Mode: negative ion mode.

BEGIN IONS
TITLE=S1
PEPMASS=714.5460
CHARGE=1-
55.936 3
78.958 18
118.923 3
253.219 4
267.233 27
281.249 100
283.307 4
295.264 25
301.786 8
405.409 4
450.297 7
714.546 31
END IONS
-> C40H77NO7P-; most likely C40H78NO7P as [M-H]-. No structure assigned. Likely class: Glycerophospholipids. Estimated probability 0.97. Retention 402 s. Energy setting: 40.
Peak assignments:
267.233: C17H31O2-
281.249: C18H33O2-
295.264: C19H35O2-
450.297: C22H45NO6P-
714.546: C40H77NO7P- precursor

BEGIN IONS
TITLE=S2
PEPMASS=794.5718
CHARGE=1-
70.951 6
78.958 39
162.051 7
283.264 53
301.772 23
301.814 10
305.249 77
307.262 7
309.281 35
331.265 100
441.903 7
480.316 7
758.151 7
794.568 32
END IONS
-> C45H81NO8P-; most likely C45H82NO8P as [M-H]-. No structure assigned. Likely class: Glycerophospholipids. Estimated probability 0.97. Retention 397 s. Energy setting: 40.
Peak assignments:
283.264: C18H35O2-
305.249: C20H33O2-
331.265: C22H35O2-
794.568: C45H81NO8P- precursor

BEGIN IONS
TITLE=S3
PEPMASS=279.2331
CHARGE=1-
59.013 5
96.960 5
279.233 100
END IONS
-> Composition C18H31O2-; not identified further. Likely class: Fatty Acyls. Possibly formed in the source. Estimated probability 1.00. Retention 409 s. Energy setting: 40.
Peak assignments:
59.013: C2H3O2-
279.233: C18H31O2- precursor

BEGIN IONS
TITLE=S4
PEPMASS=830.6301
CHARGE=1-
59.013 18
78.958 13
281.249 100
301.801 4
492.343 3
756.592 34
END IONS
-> C46H89NO9P-; most likely C44H86NO7P as [M+CH3COO]-. No structure assigned. Likely class: Glycerophospholipids. Estimated probability 0.96. Retention 411 s. Energy setting: 40.
Peak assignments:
281.249: C18H33O2-
756.592: C43H83NO7P- (loss of C3H6O2)

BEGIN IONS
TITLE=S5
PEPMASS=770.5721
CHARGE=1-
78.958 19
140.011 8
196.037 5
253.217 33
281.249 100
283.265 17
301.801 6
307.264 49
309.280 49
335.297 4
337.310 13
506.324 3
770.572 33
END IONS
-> Lipid: PE 38:2 (C43H82NO8P, [M-H]-). Sum composition; the individual chains are not resolved. Retention 409 s. Energy setting: 40.
Peak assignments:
140.011: C2H7NO4P-
196.037: C5H11NO5P-
253.217: C16H29O2-
281.249: C18H33O2-
307.264: C20H35O2-
309.280: C20H37O2-
337.310: C22H41O2-
770.572: C43H81NO8P- precursor

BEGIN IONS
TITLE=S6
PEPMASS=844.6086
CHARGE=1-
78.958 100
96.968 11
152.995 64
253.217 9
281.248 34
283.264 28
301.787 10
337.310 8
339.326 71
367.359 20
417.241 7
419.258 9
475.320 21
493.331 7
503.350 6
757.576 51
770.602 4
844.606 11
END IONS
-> Level 3: PS 18:1_22:0 | C46H88NO10P | [M-H]-. Retention 400 s. Energy setting: 40.
Peak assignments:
152.995: C3H6O5P-
253.217: C16H29O2-
281.248: C18H33O2-
283.264: C18H35O2-
337.310: C22H41O2-
339.326: C22H43O2-
367.359: C24H47O2-
417.241: C21H38O6P-
419.258: C28H35O3-
475.320: C25H48O6P-
503.350: C27H52O6P-
757.576: C43H82O8P- (loss of C3H5NO2)
844.606: C46H87NO10P- precursor

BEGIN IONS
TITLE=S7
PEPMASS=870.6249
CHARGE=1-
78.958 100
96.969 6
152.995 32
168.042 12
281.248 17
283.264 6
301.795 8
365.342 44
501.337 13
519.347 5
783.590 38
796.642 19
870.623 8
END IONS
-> Lipid: PS 18:1_24:1 (C48H90NO10P, [M-H]-). Chain lengths come from the fragments; sn-positions and double-bond positions are open. Retention 400 s. Energy setting: 40.
Peak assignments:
96.969: H2O4P-
152.995: C3H6O5P-
168.042: C4H11NO4P-
281.248: C18H33O2-
283.264: C18H35O2-
365.342: C24H45O2-
519.347: C27H52O7P-
783.590: C45H84O8P- (loss of C3H5NO2)
870.623: C48H89NO10P- precursor

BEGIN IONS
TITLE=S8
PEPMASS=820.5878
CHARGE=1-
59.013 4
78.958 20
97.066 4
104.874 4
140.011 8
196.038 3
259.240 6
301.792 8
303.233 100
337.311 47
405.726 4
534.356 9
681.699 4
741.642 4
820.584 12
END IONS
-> [M-H]- of PE 20:4_22:1, C47H84NO8P (rule-based lipid annotation). Retention 409 s. Energy setting: 40.
Peak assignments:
140.011: C2H7NO4P-
303.233: C20H31O2-
337.311: C22H41O2-
534.356: C27H53NO7P-
820.584: C47H83NO8P- precursor

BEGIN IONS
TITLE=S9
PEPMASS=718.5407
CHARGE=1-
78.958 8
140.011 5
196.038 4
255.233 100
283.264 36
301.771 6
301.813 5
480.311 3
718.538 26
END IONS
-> Lipid: PE 16:0_18:0 (C39H78NO8P, [M-H]-). Retention 401 s. Energy setting: 40.
Peak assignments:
78.958: O3P-
140.011: C2H7NO4P-
255.233: C16H31O2-
283.264: C18H35O2-
718.538: C39H77NO8P- precursor

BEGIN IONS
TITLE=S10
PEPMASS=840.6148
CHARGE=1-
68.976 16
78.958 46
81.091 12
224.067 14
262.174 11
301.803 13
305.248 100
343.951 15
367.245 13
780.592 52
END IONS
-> Unassigned. Retention 403 s. Energy setting: 40.

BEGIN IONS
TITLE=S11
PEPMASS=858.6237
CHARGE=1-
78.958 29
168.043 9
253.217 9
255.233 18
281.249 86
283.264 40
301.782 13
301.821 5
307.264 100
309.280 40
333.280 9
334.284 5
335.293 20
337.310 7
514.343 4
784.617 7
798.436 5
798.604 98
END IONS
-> Fragments are those of a phosphatidylcholine. Mass fits PC 38:2, C46H88NO8P, as [M+HCOO]-. Only the total of carbons and double bonds is known. Retention 399 s. Energy setting: 40.
Peak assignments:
168.043: C4H11NO4P-
253.217: C16H29O2-
255.233: C16H31O2-
281.249: C18H33O2-
283.264: C18H35O2-
307.264: C20H35O2-
309.280: C20H37O2-
333.280: C22H37O2-
337.310: C22H41O2-

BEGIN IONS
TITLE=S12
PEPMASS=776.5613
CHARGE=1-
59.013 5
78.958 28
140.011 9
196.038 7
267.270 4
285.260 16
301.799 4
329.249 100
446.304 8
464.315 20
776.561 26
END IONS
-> C45H79NO7P-; most likely C45H80NO7P as [M-H]-. No structure assigned. Likely class: Glycerophospholipids. Estimated probability 1.00. Retention 401 s. Energy setting: 40.
Peak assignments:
140.011: C2H7NO4P-
196.038: C5H11NO5P-
329.249: C22H33O2-
446.304: C23H45NO5P-
464.315: C23H47NO6P-
776.561: C45H79NO7P- precursor

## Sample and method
Organism: Homo sapiens
MS platform: Thermo Q Exactive HF hybrid Orbitrap
Study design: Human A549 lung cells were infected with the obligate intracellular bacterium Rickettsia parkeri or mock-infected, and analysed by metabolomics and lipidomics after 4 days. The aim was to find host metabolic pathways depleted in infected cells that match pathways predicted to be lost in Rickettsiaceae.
Strain: A549
Time: 4 days
Treatment: mock infection (DMEM only)
Material: A549 cells
Dataset: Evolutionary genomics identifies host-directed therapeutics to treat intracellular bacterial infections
